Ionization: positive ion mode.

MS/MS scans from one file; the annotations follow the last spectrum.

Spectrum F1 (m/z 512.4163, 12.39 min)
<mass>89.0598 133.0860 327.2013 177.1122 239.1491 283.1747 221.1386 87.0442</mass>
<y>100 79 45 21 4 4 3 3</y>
<label>"C4H9O2+" "C6H13O3+" "C14H31O8+" "C8H17O4+" "C10H23O6+" "" "" ""</label>
Spectrum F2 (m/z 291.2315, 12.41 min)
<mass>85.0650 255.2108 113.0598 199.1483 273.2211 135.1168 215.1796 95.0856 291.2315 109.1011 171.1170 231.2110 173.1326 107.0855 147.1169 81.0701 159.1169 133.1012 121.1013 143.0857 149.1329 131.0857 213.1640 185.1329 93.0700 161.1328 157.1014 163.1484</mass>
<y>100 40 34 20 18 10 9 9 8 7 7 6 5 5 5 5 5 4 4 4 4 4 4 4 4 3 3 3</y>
<label>"C5H9O+" "C19H27+ (loss of 2 H2O)" "C6H9O2+" "" "C19H29O+ (loss of H2O)" "C10H15+" "C16H23+ (loss of C3H8O2)" "C7H11+" "C19H31O2+ precursor" "C8H13+" "" "C17H27+ (loss of C2H4O2)" "C13H17+" "C8H11+" "C11H15+" "C6H9+" "C12H15+" "C10H13+" "C9H13+" "C11H11+" "C11H17+" "C10H11+" "" "" "" "" "" ""</label>
Spectrum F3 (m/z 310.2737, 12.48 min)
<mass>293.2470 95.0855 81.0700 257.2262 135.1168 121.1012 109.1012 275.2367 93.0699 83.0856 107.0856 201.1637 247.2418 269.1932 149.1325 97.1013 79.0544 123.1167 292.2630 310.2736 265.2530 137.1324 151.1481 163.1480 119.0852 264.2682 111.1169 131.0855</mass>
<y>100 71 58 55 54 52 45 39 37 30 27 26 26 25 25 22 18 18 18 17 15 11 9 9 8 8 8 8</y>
<label>"C19H33O2+ (loss of NH3)" "C7H11+" "C6H9+" "C19H29+ (loss of 2 H2O + NH3)" "C10H15+" "C9H13+" "C8H13+" "C19H31O+ (loss of H2O + NH3)" "C7H9+" "C6H11+" "C8H11+" "" "C18H31+ (loss of CH5NO2)" "" "C11H17+" "C7H13+" "C6H7+" "C9H15+" "C19H34NO+ (loss of H2O)" "C19H36NO2+ precursor" "C18H33O+ (loss of CH3NO)" "C10H17+" "C11H19+" "C12H19+" "C9H11+" "C18H34N+ (loss of CH2O2)" "C8H15+" "C10H11+"</label>
Spectrum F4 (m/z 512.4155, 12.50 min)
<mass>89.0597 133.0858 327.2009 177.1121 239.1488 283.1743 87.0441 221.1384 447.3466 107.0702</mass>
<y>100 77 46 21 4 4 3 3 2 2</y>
<label>"C4H9O2+" "C6H13O3+" "C14H31O8+" "C8H17O4+" "C10H23O6+" "C12H27O7+" "" "" "" ""</label>
Spectrum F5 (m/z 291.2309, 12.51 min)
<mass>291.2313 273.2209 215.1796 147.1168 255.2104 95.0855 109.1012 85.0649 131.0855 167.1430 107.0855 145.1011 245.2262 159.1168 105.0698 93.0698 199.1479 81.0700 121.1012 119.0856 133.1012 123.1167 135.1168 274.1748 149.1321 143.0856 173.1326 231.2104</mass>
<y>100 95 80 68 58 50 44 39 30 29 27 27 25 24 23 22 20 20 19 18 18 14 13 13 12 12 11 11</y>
<label>"C19H31O2+ precursor" "C19H29O+ (loss of H2O)" "C16H23+ (loss of C3H8O2)" "C11H15+" "C19H27+ (loss of 2 H2O)" "C7H11+" "C8H13+" "C5H9O+" "C10H11+" "C11H19O+" "C8H11+" "C11H13+" "C18H29+ (loss of CH2O2)" "C12H15+" "C8H9+" "C7H9+" "" "C6H9+" "C9H13+" "C9H11+" "C10H13+" "C9H15+" "C10H15+" "" "C11H17+" "C11H11+" "C13H17+" "C17H27+ (loss of C2H4O2)"</label>
Spectrum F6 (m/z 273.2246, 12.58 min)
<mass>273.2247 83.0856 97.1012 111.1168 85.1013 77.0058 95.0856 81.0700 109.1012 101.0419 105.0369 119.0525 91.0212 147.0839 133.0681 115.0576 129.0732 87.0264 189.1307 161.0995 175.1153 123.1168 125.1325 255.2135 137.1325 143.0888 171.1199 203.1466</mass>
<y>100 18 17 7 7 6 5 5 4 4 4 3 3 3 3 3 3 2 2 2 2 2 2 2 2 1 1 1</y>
<label>"C16H33OS+ precursor" "C6H11+" "C7H13+" "C8H15+" "C6H13+" "C2H5OS+" "C7H11+" "C6H9+" "C8H13+" "C5H9S+" "C4H9OS+" "C5H11OS+" "C3H7OS+" "C7H15OS+" "C6H13OS+" "C6H11S+" "C7H13S+" "C4H7S+" "C10H21OS+ (loss of C6H12)" "C8H17OS+" "C9H19OS+ (loss of C7H14)" "C9H15+" "C9H17+" "C16H31S+ (loss of H2O)" "C10H17+" "C8H15S+" "C10H19S+" "C11H23OS+ (loss of C5H10)"</label>
Spectrum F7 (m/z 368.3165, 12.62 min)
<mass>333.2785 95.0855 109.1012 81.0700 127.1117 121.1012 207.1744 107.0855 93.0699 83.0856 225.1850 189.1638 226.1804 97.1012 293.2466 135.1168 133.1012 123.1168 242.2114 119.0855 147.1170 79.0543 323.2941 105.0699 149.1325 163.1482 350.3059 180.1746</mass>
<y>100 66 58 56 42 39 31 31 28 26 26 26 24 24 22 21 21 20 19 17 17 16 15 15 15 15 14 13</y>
<label>"C22H37O2+ (loss of H2O + NH3)" "C7H11+" "C8H13+" "C6H9+" "C8H15O+" "C9H13+" "C14H23O+" "C8H11+" "C7H9+" "C6H11+" "C14H25O2+" "C14H21+" "C13H24NO2+" "C7H13+" "C19H33O2+ (loss of C3H9NO)" "C10H15+" "C10H13+" "C9H15+" "C14H28NO2+" "C9H11+" "C11H15+" "C6H7+" "C21H39O2+ (loss of CH3NO)" "C8H9+" "C11H17+" "C12H19+" "C22H40NO2+ (loss of H2O)" "C12H22N+"</label>
Spectrum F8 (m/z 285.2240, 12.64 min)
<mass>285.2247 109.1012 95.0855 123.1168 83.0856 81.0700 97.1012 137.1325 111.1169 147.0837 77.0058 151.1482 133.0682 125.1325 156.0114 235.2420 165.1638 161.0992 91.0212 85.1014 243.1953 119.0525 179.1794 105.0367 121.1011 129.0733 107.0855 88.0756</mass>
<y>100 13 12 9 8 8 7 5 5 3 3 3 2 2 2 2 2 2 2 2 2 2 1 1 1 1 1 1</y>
<label>"C17H33OS+ precursor" "C8H13+" "C7H11+" "C9H15+" "C6H11+" "C6H9+" "C7H13+" "C10H17+" "C8H15+" "C7H15OS+" "C2H5OS+" "C11H19+" "C6H13OS+" "C9H17+" "" "C17H31+ (loss of H2OS)" "C12H21+" "C8H17OS+" "C3H7OS+" "C6H13+" "" "C5H11OS+" "C13H23+" "C4H9OS+" "C9H13+" "C7H13S+" "C8H11+" ""</label>
Spectrum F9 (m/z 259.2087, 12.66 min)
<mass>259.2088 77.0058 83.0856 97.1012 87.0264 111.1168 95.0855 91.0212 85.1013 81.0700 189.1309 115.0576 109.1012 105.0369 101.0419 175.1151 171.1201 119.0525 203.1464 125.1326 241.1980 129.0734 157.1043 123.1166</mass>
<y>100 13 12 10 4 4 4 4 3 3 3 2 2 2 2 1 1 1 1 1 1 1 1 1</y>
<label>"C15H31OS+ precursor" "C2H5OS+" "C6H11+" "C7H13+" "C4H7S+" "C8H15+" "C7H11+" "C3H7OS+" "C6H13+" "C6H9+" "C10H21OS+ (loss of C5H10)" "C6H11S+" "C8H13+" "C4H9OS+" "C5H9S+" "C9H19OS+ (loss of C6H12)" "C10H19S+ (loss of C5H12O)" "C5H11OS+" "C11H23OS+ (loss of C4H8)" "C9H17+" "C15H29S+ (loss of H2O)" "C7H13S+" "C9H17S+" "C9H15+"</label>
Spectrum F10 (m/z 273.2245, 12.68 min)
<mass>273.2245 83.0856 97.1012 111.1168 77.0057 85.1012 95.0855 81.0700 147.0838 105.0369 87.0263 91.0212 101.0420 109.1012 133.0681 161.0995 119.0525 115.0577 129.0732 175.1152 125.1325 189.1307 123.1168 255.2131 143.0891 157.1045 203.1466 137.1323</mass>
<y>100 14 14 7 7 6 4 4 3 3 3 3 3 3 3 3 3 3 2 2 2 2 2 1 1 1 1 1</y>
<label>"C16H33OS+ precursor" "C6H11+" "C7H13+" "C8H15+" "C2H5OS+" "C6H13+" "C7H11+" "C6H9+" "C7H15OS+" "C4H9OS+" "C4H7S+" "C3H7OS+" "C5H9S+" "C8H13+" "C6H13OS+" "C8H17OS+" "C5H11OS+" "C6H11S+" "C7H13S+" "C9H19OS+ (loss of C7H14)" "C9H17+" "C10H21OS+ (loss of C6H12)" "C9H15+" "C16H31S+ (loss of H2O)" "C8H15S+" "C9H17S+" "C11H23OS+ (loss of C5H10)" "C10H17+"</label>
Spectrum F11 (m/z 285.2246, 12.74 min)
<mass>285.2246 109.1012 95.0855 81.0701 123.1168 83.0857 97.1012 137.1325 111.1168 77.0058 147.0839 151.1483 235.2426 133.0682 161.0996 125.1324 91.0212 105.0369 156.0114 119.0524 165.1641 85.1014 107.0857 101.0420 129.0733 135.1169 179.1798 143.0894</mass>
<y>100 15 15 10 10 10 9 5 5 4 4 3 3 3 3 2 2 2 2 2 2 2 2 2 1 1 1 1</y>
<label>"C17H33OS+ precursor" "C8H13+" "C7H11+" "C6H9+" "C9H15+" "C6H11+" "C7H13+" "C10H17+" "C8H15+" "C2H5OS+" "C7H15OS+" "C11H19+" "C17H31+ (loss of H2OS)" "C6H13OS+" "C8H17OS+" "C9H17+" "C3H7OS+" "C4H9OS+" "" "C5H11OS+" "C12H21+" "C6H13+" "C8H11+" "C5H9S+" "C7H13S+" "C10H15+" "C13H23+" "C8H15S+"</label>
Spectrum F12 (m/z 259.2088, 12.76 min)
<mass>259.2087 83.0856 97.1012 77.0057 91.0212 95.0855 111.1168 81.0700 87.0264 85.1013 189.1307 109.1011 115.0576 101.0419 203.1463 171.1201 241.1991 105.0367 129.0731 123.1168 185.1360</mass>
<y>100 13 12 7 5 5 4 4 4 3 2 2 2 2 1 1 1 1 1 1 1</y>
<label>"C15H31OS+ precursor" "C6H11+" "C7H13+" "C2H5OS+" "C3H7OS+" "C7H11+" "C8H15+" "C6H9+" "C4H7S+" "C6H13+" "C10H21OS+ (loss of C5H10)" "C8H13+" "C6H11S+" "C5H9S+" "C11H23OS+ (loss of C4H8)" "C10H19S+ (loss of C5H12O)" "C15H29S+ (loss of H2O)" "C4H9OS+" "C7H13S+" "C9H15+" ""</label>
Spectrum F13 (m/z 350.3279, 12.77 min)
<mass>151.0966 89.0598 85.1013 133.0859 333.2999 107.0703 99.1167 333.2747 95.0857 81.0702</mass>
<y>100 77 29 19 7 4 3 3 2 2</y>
<label>"C6H15O4+" "" "C6H13+" "" "C19H41O4+ (loss of NH3)" "" "" "" "" ""</label>
Spectrum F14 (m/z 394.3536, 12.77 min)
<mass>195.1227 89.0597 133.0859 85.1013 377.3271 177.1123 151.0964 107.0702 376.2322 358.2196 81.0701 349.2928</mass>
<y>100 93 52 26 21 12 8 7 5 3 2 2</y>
<label>"C8H19O5+" "" "" "C6H13+" "C21H45O5+ (loss of NH3)" "" "C6H15O4+" "C4H11O3+" "" "" "" ""</label>
Spectrum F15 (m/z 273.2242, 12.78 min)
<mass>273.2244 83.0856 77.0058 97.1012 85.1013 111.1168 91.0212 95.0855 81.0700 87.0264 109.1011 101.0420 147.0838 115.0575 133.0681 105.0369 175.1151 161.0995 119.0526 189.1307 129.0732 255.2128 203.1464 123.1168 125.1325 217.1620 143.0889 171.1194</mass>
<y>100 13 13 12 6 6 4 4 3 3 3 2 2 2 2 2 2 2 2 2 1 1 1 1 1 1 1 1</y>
<label>"C16H33OS+ precursor" "C6H11+" "C2H5OS+" "C7H13+" "C6H13+" "C8H15+" "C3H7OS+" "C7H11+" "C6H9+" "C4H7S+" "C8H13+" "C5H9S+" "C7H15OS+" "C6H11S+" "C6H13OS+" "C4H9OS+" "C9H19OS+ (loss of C7H14)" "C8H17OS+" "C5H11OS+" "C10H21OS+ (loss of C6H12)" "C7H13S+" "C16H31S+ (loss of H2O)" "C11H23OS+ (loss of C5H10)" "C9H15+" "C9H17+" "C12H25OS+ (loss of C4H8)" "C8H15S+" "C10H19S+"</label>
Spectrum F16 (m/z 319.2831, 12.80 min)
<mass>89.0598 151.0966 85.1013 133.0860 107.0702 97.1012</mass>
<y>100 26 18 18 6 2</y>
<label>"" "C6H15O4+" "C6H13+" "" "C4H11O3+" "C7H13+"</label>
Spectrum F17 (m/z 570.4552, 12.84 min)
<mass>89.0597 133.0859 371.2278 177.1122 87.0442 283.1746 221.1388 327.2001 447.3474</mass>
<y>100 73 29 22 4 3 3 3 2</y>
<label>"C4H9O2+" "C6H13O3+" "C16H35O9+" "C8H17O4+" "C4H7O2+" "" "" "" ""</label>
Spectrum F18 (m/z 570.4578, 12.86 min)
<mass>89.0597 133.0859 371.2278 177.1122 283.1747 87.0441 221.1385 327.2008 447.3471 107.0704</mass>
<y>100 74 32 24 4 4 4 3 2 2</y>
<label>"C4H9O2+" "C6H13O3+" "C16H35O9+" "C8H17O4+" "C12H27O7+" "C4H7O2+" "" "" "" ""</label>
Spectrum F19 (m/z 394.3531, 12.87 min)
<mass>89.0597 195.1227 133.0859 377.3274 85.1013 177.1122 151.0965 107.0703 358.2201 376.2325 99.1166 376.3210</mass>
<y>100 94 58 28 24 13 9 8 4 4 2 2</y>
<label>"" "C8H19O5+" "" "C21H45O5+ (loss of NH3)" "C6H13+" "" "C6H15O4+" "C4H11O3+" "" "" "" ""</label>
Spectrum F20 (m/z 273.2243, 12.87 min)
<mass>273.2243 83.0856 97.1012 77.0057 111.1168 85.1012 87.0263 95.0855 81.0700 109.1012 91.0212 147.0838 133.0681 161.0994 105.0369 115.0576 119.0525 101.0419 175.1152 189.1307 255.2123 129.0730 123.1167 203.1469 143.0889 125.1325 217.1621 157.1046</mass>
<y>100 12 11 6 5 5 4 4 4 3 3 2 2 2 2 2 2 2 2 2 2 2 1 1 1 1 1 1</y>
<label>"C16H33OS+ precursor" "C6H11+" "C7H13+" "C2H5OS+" "C8H15+" "C6H13+" "C4H7S+" "C7H11+" "C6H9+" "C8H13+" "C3H7OS+" "C7H15OS+" "C6H13OS+" "C8H17OS+" "C4H9OS+" "C6H11S+" "C5H11OS+" "C5H9S+" "C9H19OS+ (loss of C7H14)" "C10H21OS+ (loss of C6H12)" "" "C7H13S+" "C9H15+" "C11H23OS+ (loss of C5H10)" "C8H15S+" "C9H17+" "C12H25OS+ (loss of C4H8)" "C9H17S+"</label>
Spectrum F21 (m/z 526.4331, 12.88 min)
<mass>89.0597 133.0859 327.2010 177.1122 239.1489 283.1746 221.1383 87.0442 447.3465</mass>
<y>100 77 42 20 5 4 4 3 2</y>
<label>"" "" "C14H31O8+" "" "C10H23O6+" "" "" "" ""</label>
Spectrum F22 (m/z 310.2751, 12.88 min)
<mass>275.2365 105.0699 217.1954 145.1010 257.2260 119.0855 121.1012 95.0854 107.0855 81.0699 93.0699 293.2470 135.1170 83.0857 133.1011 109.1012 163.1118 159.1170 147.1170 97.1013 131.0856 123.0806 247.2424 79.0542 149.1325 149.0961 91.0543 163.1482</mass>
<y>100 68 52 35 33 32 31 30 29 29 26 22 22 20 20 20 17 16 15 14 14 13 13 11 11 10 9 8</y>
<label>"C19H31O+ (loss of H2O + NH3)" "C8H9+" "C16H25+ (loss of C3H11NO2)" "C11H13+" "C19H29+ (loss of 2 H2O + NH3)" "C9H11+" "C9H13+" "C7H11+" "C8H11+" "C6H9+" "C7H9+" "C19H33O2+ (loss of NH3)" "C10H15+" "C6H11+" "C10H13+" "C8H13+" "C11H15O+" "C12H15+" "C11H15+" "C7H13+" "C10H11+" "C8H11O+" "C18H31+ (loss of CH5NO2)" "C6H7+" "C11H17+" "C10H13O+" "C7H7+" "C12H19+"</label>

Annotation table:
F1 (512.4163): C26H58NO8+; most likely C26H54O8 as [M+NH4]+. No structure assigned. Class: Organooxygen compounds.
Chance of each structure for C26H54O8 [M+NH4]+: Dodecylheptaglycol, CCCCCCCCCCCCOCCOCCOCCOCCOCCOCCOCCO (0.30) | CCCCCCCCCCC(C)OCCOCCOCCOCCOCCOCCOCCO (in silico) (0.05) | something else (0.65)
F2 (291.2315): C19H31O2+; most likely C19H30O2 as [M+H]+. No structure assigned.
F3 (310.2737): Composition C19H36NO2+; not identified further.
F4 (512.4155): C26H58NO8+; most likely C26H54O8 as [M+NH4]+. No structure assigned. Class: Organooxygen compounds. Estimated probability 0.96.
Chance of each structure for C26H54O8 [M+NH4]+: Dodecylheptaglycol, CCCCCCCCCCCCOCCOCCOCCOCCOCCOCCOCCO (0.30) | CCCCCCCCCCC(C)OCCOCCOCCOCCOCCOCCOCCO (in silico) (0.05) | something else (0.65)
F5 (291.2309): Composition C19H31O2+; not identified further. Estimated probability 1.00.
F6 (273.2246): C16H33OS+; most likely C16H32OS as [M+H]+. No structure assigned. Estimated probability 0.90.
F7 (368.3165): C22H42NO3+; most likely C22H41NO3 as [M+H]+. No structure assigned.
F8 (285.2240): C17H33OS+; most likely C17H32OS as [M+H]+. No structure assigned. Estimated probability 0.91.
F9 (259.2087): C15H31OS+; most likely C15H30OS as [M+H]+. No structure assigned. Estimated probability 0.92.
F10 (273.2245): C16H33OS+; most likely C16H32OS as [M+H]+. No structure assigned.
F11 (285.2246): C17H33OS+; most likely C17H32OS as [M+H]+. No structure assigned. Estimated probability 0.91.
F12 (259.2088): C15H31OS+; most likely C15H30OS as [M+H]+. No structure assigned.
F13 (350.3279): C19H44NO4+; most likely C19H40O4 as [M+NH4]+. No structure assigned. Estimated probability 0.92.
Chance of each structure for C19H40O4 [M+NH4]+: 2-[2-(2-tridecoxyethoxy)ethoxy]ethanol, CCCCCCCCCCCCCOCCOCCOCCO (0.50) | 2-[2-(2-tridecan-2-yloxyethoxy)ethoxy]ethanol, CCCCCCCCCCCC(C)OCCOCCOCCO (0.09) | something else (0.41)
F14 (394.3536): C21H48NO5+; most likely C21H44O5 as [M+NH4]+. No structure assigned. Class: Organooxygen compounds. Estimated probability 0.96.
Chance of each structure for C21H44O5 [M+NH4]+: 2-[2-[2-(2-tridecoxyethoxy)ethoxy]ethoxy]ethanol, CCCCCCCCCCCCCOCCOCCOCCOCCO (0.13) | 2-[2-[2-(2-tridecan-7-yloxyethoxy)ethoxy]ethoxy]ethanol, CCCCCCC(CCCCCC)OCCOCCOCCOCCO (0.06) | CCCCCCCCCCCC(C)OCCOCCOCCOCCO (in silico) (0.04) | something else (0.77)
F15 (273.2242): C16H33OS+; most likely C16H32OS as [M+H]+. No structure assigned. Estimated probability 0.90.
F16 (319.2831): Level 2: Triethylene Glycol Monododecyl Ether | C18H38O4 | [M+H]+ | CCCCCCCCCCCCOCCOCCOCCO Chain, branch and double-bond positions are not determined.
F17 (570.4552): C29H64NO9+; most likely C29H60O9 as [M+NH4]+. No structure assigned.
Chance of each structure for C29H60O9 [M+NH4]+: CCCCCCCCCCCC(C)OCCOCCOCCOCCOCCOCCOCCOCCO (0.26) | CCCCCCCCCCCCCOCCOCCOCCOCCOCCOCCOCCOCCO (0.14) | CCCCCCCCCCC(CC)OCCOCCOCCOCCOCCOCCOCCOCCO (in silico) (0.04) | CCCCCCC(CCCCCC)OCCOCCOCCOCCOCCOCCOCCOCCO (in silico) (0.03) | something else (0.53)
F18 (570.4578): C29H64NO9+; most likely C29H60O9 as [M+NH4]+. No structure assigned. Class: Organooxygen compounds. Estimated probability 0.96.
Chance of each structure for C29H60O9 [M+NH4]+: CCCCCCCCCCCC(C)OCCOCCOCCOCCOCCOCCOCCOCCO (0.26) | CCCCCCCCCCCCCOCCOCCOCCOCCOCCOCCOCCOCCO (0.14) | CCCCCCCCCCC(CC)OCCOCCOCCOCCOCCOCCOCCOCCO (in silico) (0.04) | CCCCCCC(CCCCCC)OCCOCCOCCOCCOCCOCCOCCOCCO (in silico) (0.03) | something else (0.53)
F19 (394.3531): C21H48NO5+; most likely C21H44O5 as [M+NH4]+. No structure assigned. Class: Organooxygen compounds.
Chance of each structure for C21H44O5 [M+NH4]+: 2-[2-[2-(2-tridecoxyethoxy)ethoxy]ethoxy]ethanol, CCCCCCCCCCCCCOCCOCCOCCOCCO (0.13) | 2-[2-[2-(2-tridecan-7-yloxyethoxy)ethoxy]ethoxy]ethanol, CCCCCCC(CCCCCC)OCCOCCOCCOCCO (0.06) | CCCCCCCCCCCC(C)OCCOCCOCCOCCO (in silico) (0.04) | something else (0.77)
F20 (273.2243): C16H33OS+; most likely C16H32OS as [M+H]+. No structure assigned.
F21 (526.4331): C27H60NO8+; most likely C27H56O8 as [M+NH4]+. No structure assigned. Class: Organooxygen compounds. Estimated probability 0.99.
Chance of each structure for C27H56O8 [M+NH4]+: CCCCCCCCCCCCCOCCOCCOCCOCCOCCOCCOCCO (0.19) | CCCCCCCCCCCC(C)OCCOCCOCCOCCOCCOCCOCCO (in silico) (0.10) | something else (0.71)
F22 (310.2751): Composition C19H36NO2+; not identified further. Estimated probability 0.93.
